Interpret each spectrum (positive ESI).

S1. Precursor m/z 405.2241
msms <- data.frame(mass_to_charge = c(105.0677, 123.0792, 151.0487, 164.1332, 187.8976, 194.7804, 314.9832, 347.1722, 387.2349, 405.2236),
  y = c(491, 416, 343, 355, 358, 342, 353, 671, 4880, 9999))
Not annotated. Retention 594 s.

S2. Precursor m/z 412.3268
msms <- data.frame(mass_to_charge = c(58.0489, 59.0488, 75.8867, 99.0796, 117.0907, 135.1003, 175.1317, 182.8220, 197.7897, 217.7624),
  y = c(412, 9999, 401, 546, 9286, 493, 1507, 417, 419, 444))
Ion C20H46NO7+, likely [M+NH4]+ of C20H42O7; structure open. Class: Organooxygen compounds. Estimated probability 0.98. Retention 597 s.
Peaks:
  175.1317 C9H19O3+
  135.1003 C6H15O3+
  117.0907 C6H13O2+
  99.0796 C6H11O+
  59.0488 C3H7O+
Possible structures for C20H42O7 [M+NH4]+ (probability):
  CCOC(C)COC(C)COC(C)COC(C)COC(C)COC(C)CO (0.24)
  CCOCC(C)OCC(C)OCC(C)OCC(C)OCC(C)OCC(C)O (0.20)
  not listed (0.56)

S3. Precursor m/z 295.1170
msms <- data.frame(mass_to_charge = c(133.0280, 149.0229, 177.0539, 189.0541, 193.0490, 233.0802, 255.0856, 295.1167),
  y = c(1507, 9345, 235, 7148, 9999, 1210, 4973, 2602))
Composition C15H19O6+; not identified further. Class: Benzene and substituted derivatives. Estimated probability 0.99. Retention 601 s.
Peaks:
  295.1167 precursor
  255.0856 C12H15O6+ loss of C3H4
  233.0802 C13H13O4+ loss of C2H6O2
  193.0490 C10H9O4+ loss of C5H10O2
  189.0541 C11H9O3+ loss of C4H10O3
  149.0229 C8H5O3+ loss of C7H14O3
  133.0280 C8H5O2+ loss of C7H14O4

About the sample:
Source given for the study: environmental samples
Instrument: Q Exactive
Preparation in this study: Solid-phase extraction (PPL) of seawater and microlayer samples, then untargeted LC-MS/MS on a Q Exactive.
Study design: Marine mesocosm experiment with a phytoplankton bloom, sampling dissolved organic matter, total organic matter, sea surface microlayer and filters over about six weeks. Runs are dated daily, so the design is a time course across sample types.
Setting: seaspray mesocosm
Material: sea surface microlayer
Extract: solid-phase extraction (PPL)
Title: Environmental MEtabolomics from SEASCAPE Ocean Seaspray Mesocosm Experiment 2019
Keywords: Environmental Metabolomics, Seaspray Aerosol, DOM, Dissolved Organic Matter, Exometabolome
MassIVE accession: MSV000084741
